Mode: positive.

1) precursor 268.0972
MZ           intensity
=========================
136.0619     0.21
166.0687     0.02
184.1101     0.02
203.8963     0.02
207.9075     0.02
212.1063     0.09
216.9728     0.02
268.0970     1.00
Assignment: Not annotated. Eluted at 255 s.

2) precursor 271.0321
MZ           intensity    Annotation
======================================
68.0499      0.04
92.0495      0.15         C6H6N+ from *c1ccc(N)cc1
108.0444     0.34         C6H6NO+
110.0601     0.02         C6H8NO+
116.0277     0.03         C3H6N3S+
156.0115     1.00         C6H6NO2S+ from *S(=O)(=O)c1ccc(N)cc1
271.0320     0.13         C9H11N4O2S2+ precursor
Assignment: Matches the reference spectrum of sulfamethizole. Formula C9H10N4O2S2, ion [M+H]+, structure Cc1nnc(NS(=O)(=O)c2ccc(N)cc2)s1. Class: Benzenoids > Benzene and substituted derivatives. Eluted at 263 s.

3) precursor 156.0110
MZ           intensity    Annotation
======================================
65.0391      0.18         C5H5+
68.0499      0.18         C4H6N+
78.0342      0.02
79.0181      0.03
80.0498      0.02
92.0496      0.70         C6H6N+
96.0446      0.03
108.0445     1.00         C6H6NO+
110.0602     0.26
113.9639     0.03
114.9648     0.02
156.0116     0.11         C6H6NO2S+ precursor
Assignment: Composition C6H6NO2S+; not identified further. Class: Benzene and substituted derivatives. Eluted at 265 s.

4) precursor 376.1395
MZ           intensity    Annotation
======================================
198.0916     1.00         C13H12NO+
226.0867     0.89         C14H12NO2+
228.1022     0.04         C14H14NO2+
254.0811     0.15         C15H12NO3+
300.1234     0.88         C17H18NO4+
332.1507     0.03
376.1400     0.03         C19H22NO7+ precursor
Assignment: Composition C19H22NO7+; not identified further. Eluted at 274 s.

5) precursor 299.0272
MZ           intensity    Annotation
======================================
65.0390      0.08         C5H5+
90.9768      0.02
93.0336      0.12         C6H5O+
108.0445     0.04         C6H6NO+
116.0277     0.19         C3H6N3S+
120.0445     0.19         C7H6NO+
136.0395     0.26         C7H6NO2+
138.0551     0.07         C7H8NO2+
148.0507     0.24         C7H6N3O+
184.0065     1.00         C7H6NO3S+
299.0271     0.52         C10H11N4O3S2+ precursor
Assignment: Level 3: related to the [M+H]+ ion of sulfamethizole, Cc1nnc(NS(=O)(=O)c2ccc(N)cc2)s1, with +CO (+27.9949 Da). Likely C10H10N4O3S2, observed as [M+H]+. Treat the relationship as a lead only. Eluted at 298 s.

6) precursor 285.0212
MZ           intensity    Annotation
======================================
68.0499      0.04         C4H6N+
92.0496      0.15         C6H6N+ from *c1ccc(N)cc1
108.0445     0.33         C6H6NO+
110.0601     0.02         C6H8NO+
130.0167     0.04         C4H5ClN3+ from *Nc1ccc(Cl)nn1
156.0115     1.00         C6H6NO2S+ from *S(=O)(=O)c1ccc(N)cc1
285.0210     0.17         C10H10ClN4O2S+ precursor
Assignment: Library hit: Sulfachloropyridazine; C10H9ClN4O2S; [M+H]+; N(c1ccc(Cl)nn1)S(=O)(=O)c1ccc(N)cc1. Belongs to Benzene and substituted derivatives. Eluted at 302 s.

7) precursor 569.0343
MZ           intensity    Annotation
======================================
92.0496      0.09         C6H6N+
108.0445     0.22         C6H6NO+
130.0168     0.03
156.0115     1.00
285.0211     0.60
Assignment: Composition C20H19Cl2N8O4S2+; not identified further. Class: Benzene and substituted derivatives. Eluted at 305 s.

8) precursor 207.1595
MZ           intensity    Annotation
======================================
55.0549      0.13         C4H7+
57.0705      0.24         C4H9+ from *CCCC
83.0860      0.06         C6H11+
89.0599      1.00         C4H9O2+ from *CCOCCO
101.0963     0.10         C6H13O+ from *CCOCCCC
115.9643     0.04
133.0861     0.16         C6H13O3+ from *CCOCCOCCO
145.1225     0.02
151.0968     0.09         C6H15O4+ from *OCCOCCOCCO
Assignment: C10H22O4, seen as [M+H]+; assigned to Triethylene glycol monobutyl ether, CCCCOCCOCCOCCO. Class: Organooxygen compounds. Eluted at 331 s.
Structure candidates for C10H22O4 [M+H]+, most likely first: Triethylene glycol monobutyl ether, CCCCOCCOCCOCCO 0.92 | not listed 0.08

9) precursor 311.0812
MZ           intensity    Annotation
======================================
68.0499      0.03
92.0496      0.14         C6H6N+
108.0445     0.32         C6H6NO+
110.0602     0.02         C6H8NO+
127.0503     0.02         C5H7N2O2+
154.0613     0.03         C6H8N3O2+
155.0691     0.05
156.0115     0.61         C6H6NO2S+
156.0769     0.69         C6H10N3O2+
173.0585     0.03
218.0233     0.11         C6H8N3O4S+
230.0800     0.03
245.1036     0.18         C12H13N4O2+
311.0811     1.00         C12H15N4O4S+ precursor
Assignment: C12H14N4O4S, seen as [M+H]+. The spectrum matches Sulfadimethoxine, COc1cc(NS(=O)(=O)c2ccc(N)cc2)nc(OC)n1 (MSI level 2). Alternative with the same formula: Sulfadoxine (COc1ncnc(NS(=O)(=O)c2ccc(N)cc2)c1OC). Compound class: Benzene and substituted derivatives. Eluted at 398 s.

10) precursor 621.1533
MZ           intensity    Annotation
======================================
92.0496      0.03
108.0446     0.10         C6H6NO+
156.0116     0.24         C6H6NO2S+
156.0771     0.29         C6H10N3O2+
218.0235     0.05
245.1035     0.07
311.0812     1.00
Assignment: Composition C24H29N8O8S2+; not identified further. Class: Benzene and substituted derivatives. Eluted at 400 s.

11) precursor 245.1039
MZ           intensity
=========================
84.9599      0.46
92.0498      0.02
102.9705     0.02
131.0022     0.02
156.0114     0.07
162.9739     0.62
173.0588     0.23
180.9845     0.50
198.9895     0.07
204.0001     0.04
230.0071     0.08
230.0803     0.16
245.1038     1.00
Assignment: No annotation. Eluted at 401 s.

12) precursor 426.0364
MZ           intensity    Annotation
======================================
92.0494      0.04         C6H6N+
93.0575      0.03
108.0445     0.18         C6H6NO+
116.0279     0.07         C3H6N3S+
156.0115     1.00         C6H6NO2S+
156.0809     0.09         C11H10N+
183.0919     0.06
247.0544     0.06         C12H11N2O2S+
311.0164     0.07         C12H11N2O4S2+
329.0265     0.33
426.0363     0.08         C15H16N5O4S3+ precursor
Assignment: Likely formula C15H15N5O4S3 ([M+H]+, ion C15H16N5O4S3+). Class: Benzene and substituted derivatives. Eluted at 418 s.
Structure candidates for C15H15N5O4S3 [M+H]+, most likely first: Cc1nnc(NS(=O)(=O)c2ccc(NS(=O)(=O)c3ccc(N)cc3)cc2)s1 (in silico) 0.22 | not listed 0.78

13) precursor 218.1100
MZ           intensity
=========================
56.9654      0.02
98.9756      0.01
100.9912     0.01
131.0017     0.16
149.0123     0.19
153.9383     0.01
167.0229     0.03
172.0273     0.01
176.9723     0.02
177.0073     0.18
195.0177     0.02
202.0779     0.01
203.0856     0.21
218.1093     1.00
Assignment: No confident match or formula. Eluted at 420 s.

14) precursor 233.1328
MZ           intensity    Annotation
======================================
91.0544      0.35         C7H7+
105.0701     0.19         C8H9+
117.0701     0.14         C9H9+
129.0698     0.02         C10H9+
141.0701     0.01
155.0858     0.08         C12H11+
178.0781     0.03
191.0857     0.10         C15H11+
191.9717     0.02
203.0856     0.02         C16H11+
204.0937     0.04         C16H12+•
205.1014     0.09         C16H13+
218.1094     0.11         C17H14+•
233.1329     1.00         C18H17+ precursor
Assignment: Composition C18H17+; not identified further. Eluted at 423 s.

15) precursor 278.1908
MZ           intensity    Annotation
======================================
58.0657      0.03         C3H8N+ dimethyliminium
84.0810      0.06         C5H10N+
91.0544      0.26         C7H7+ benzyl/tropylium
105.0700     0.21         C8H9+
117.0700     0.19         C9H9+
129.0700     0.02         C10H9+
155.0857     0.06         C12H11+
178.0779     0.02
179.0857     0.02         C14H11+
191.0857     0.10         C15H11+
205.1014     0.04         C16H13+ from *C=C1c2ccccc2CCc2ccccc21
218.1093     0.04         C17H14+•
233.1328     0.35         C18H17+
278.1907     1.00         C20H24N+ precursor
Assignment: [M+H]+, C20H23N, CN(C)CCC=C1c2ccccc2CCc2ccccc21, Amitriptyline [level 2]. Belongs to Dibenzocycloheptenes. Eluted at 427 s.

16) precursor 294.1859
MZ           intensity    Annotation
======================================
58.0657      0.02
91.0544      0.58         C7H7+
105.0700     0.40         C8H9+
117.0701     0.42         C9H9+
129.0700     0.04
141.0701     0.02
155.0853     0.12         C12H11+
179.0862     0.02
191.0858     0.19         C15H11+
204.0935     0.03
205.1022     0.06         C16H13+
218.1092     0.11         C17H14+•
233.1328     1.00         C18H17+
294.1857     0.43         C20H24NO+ precursor
Assignment: Composition C20H24NO+; not identified further. Class: Dibenzocycloheptenes. Eluted at 436 s.

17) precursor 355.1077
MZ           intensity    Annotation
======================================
72.0447      0.03
156.0117     0.05         C6H6NO2S+
168.0772     0.04         C7H10N3O2+
186.0666     0.04
187.0738     0.03
200.0825     0.05         C11H10N3O+
229.0720     0.04         C11H9N4O2+
242.0919     0.05         C13H12N3O2+
243.0874     0.18         C12H11N4O2+
244.0957     0.17         C12H12N4O2+•
257.1034     0.13         C13H13N4O2+
259.1193     1.00         C13H15N4O2+
305.0705     0.94         C13H13N4O3S+
323.0811     0.10         C13H15N4O4S+
Assignment: Likely formula C14H18N4O5S ([M+H]+, ion C14H19N4O5S+). Eluted at 451 s.

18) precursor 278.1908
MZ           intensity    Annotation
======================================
58.0657      0.02         C3H8N+
84.0810      0.05         C5H10N+
91.0543      0.25         C7H7+
105.0700     0.20         C8H9+
117.0700     0.19         C9H9+
155.0856     0.06         C12H11+
183.9122     0.02
191.0857     0.09         C15H11+
205.1012     0.04         C16H13+
213.9228     0.11
218.1093     0.04         C17H14+•
233.1327     0.33         C18H17+
236.9391     0.03
278.1906     1.00         C20H24N+ precursor
Assignment: Composition C20H24N+; not identified further. Class: Dibenzocycloheptenes. Eluted at 453 s.

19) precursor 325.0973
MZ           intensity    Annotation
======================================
92.0496      0.13         C6H6N+
108.0444     0.34         C6H6NO+
142.0613     0.41         C5H8N3O2+
156.0115     1.00         C6H6NO2S+
170.0924     0.22         C7H12N3O2+
204.0081     0.03
231.0885     0.06
232.0392     0.04
259.1187     0.02
297.0652     0.20
325.0969     0.88         C13H17N4O4S+ precursor
Assignment: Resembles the [M+H]+ spectrum of sulfacytine (CCn1ccc(NS(=O)(=O)c2ccc(N)cc2)nc1=O, m/z 295.0859); the precursor differs by +CH2O. That gives C13H16N4O4S ([M+H]+). Treat the relationship as a lead only. Eluted at 454 s.

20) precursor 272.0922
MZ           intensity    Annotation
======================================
50.0008      0.04
52.9259      0.04
101.0031     0.27
172.1120     0.06         C12H14N+
188.1064     0.08         C12H14NO+
193.9970     0.07
200.1075     0.39         C13H14NO+
202.0867     0.07         C12H12NO2+
204.1030     0.06
228.1024     0.35         C14H14NO2+
244.0971     0.13         C14H14NO3+
272.0923     1.00         C15H14NO4+ precursor
Assignment: Composition C15H14NO4+; not identified further. Eluted at 467 s.

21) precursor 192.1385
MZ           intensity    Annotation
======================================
72.0447      0.02
100.0758     0.06         C5H10NO+
110.0088     0.04
119.0493     1.00         C8H7O+
128.0194     0.13
150.9515     0.04
192.1384     0.92         C12H18NO+ precursor
Assignment: Composition C12H18NO+; not identified further. Class: Benzene and substituted derivatives. Eluted at 487 s.

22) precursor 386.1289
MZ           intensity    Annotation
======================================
92.0496      0.04         C6H6N+
106.0652     0.06         C7H8N+
108.0446     0.06         C6H6NO+
127.0811     0.02
156.0113     0.09         C6H6NO2S+
202.0986     0.02         C11H12N3O+
215.0935     0.02         C11H11N4O+
229.1088     0.50         C12H13N4O+
230.1173     0.18         C14H16NO2+
231.1243     0.26         C12H15N4O+
293.0706     0.06         C12H13N4O3S+
311.0809     0.02
320.1496     0.06
386.1286     1.00         C18H20N5O3S+ precursor
Assignment: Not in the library, but it fragments like Sulfapyrazole (Cc1cc(NS(=O)(=O)c2ccc(N)cc2)n(-c2ccccc2)n1) offset by +57.0215 = +C2H3NO. Ion C18H20N5O3S+, neutral C18H19N5O3S. The formula is firmer than the structure. Eluted at 583 s.

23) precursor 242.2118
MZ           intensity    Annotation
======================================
67.0546      0.05         C5H7+
69.0703      0.06         C5H9+
71.0495      0.12         C4H7O+
81.0702      0.12         C6H9+
83.0856      0.07         C6H11+
93.0698      0.07         C7H9+
95.0857      0.18         C7H11+
109.1013     0.11         C8H13+
119.0854     0.06         C9H11+
133.1012     0.08         C10H13+
175.1484     0.13         C13H19+
210.1852     0.21         C13H24NO+
225.1848     0.08         C14H25O2+
242.2116     1.00         C14H28NO2+ precursor
Assignment: Composition C14H28NO2+; not identified further. Eluted at 592 s.

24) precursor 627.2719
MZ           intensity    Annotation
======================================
268.0971     1.00         C16H14NO3+
286.1077     0.29         C16H16NO4+
313.1311     0.06
314.1377     0.17
Assignment: Composition C36H39N2O8+; not identified further. Class: Coumarins and derivatives. Eluted at 607 s.
Structure candidates for C18H19NO4 [2M+H]+, most likely first: Coumarin 314, CCOC(=O)c1cc2cc3c4c(c2oc1=O)CCCN4CCC3 0.30 | not listed 0.70

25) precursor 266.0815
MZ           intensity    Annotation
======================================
101.9501     0.07
128.8305     0.06
142.9754     0.07
182.0966     0.63         C13H12N+
202.8711     0.07
238.0866     0.15         C15H12NO2+
266.0817     1.00         C16H12NO3+ precursor
Assignment: Composition C16H12NO3+; not identified further. Eluted at 612 s.

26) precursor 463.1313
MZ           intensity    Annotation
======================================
73.0472      0.14
90.9765      0.06
91.0574      0.17         C4H11S+
149.0453     0.19
167.0558     0.22
223.0639     0.76
225.0435     0.62
227.0233     0.10
281.0519     0.22         C16H7F2N2O+
283.0308     0.09
285.0102     0.17
297.0836     0.09
299.0622     1.00         C16H9F2N2O2+
355.0711     0.18         C19H13F2N2OS+
Assignment: [M+H-2H2O]+ of C23H25F3N2O5S; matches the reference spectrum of CC1CN(c2ccc(OC(F)(F)F)cc2)CC(C)N1S(=O)(=O)c1cccc2c1CC(C(=O)O)C2. Eluted at 699 s.

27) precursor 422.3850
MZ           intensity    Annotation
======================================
82.9450      0.11
89.0599      0.41
90.9768      0.08
133.0862     0.19
158.9645     0.05
177.1128     0.05
195.1230     1.00         C8H19O5+
367.0033     0.04
Assignment: Likely formula C23H48O5 ([M+NH4]+, ion C23H52NO5+). Eluted at 701 s.
Structure candidates for C23H48O5 [M+NH4]+, most likely first: 2-[2-[2-(2-pentadecoxyethoxy)ethoxy]ethoxy]ethanol, CCCCCCCCCCCCCCCOCCOCCOCCOCCO 0.48 | not listed 0.52

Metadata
Instrument: Q Exactive
Preparation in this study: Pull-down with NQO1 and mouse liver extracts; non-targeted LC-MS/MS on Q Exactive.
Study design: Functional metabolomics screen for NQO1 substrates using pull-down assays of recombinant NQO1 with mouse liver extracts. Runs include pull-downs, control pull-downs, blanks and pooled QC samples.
This injection: run type: pooled QC
Data set: Functional Metabolomics - NQO1 substrate screen
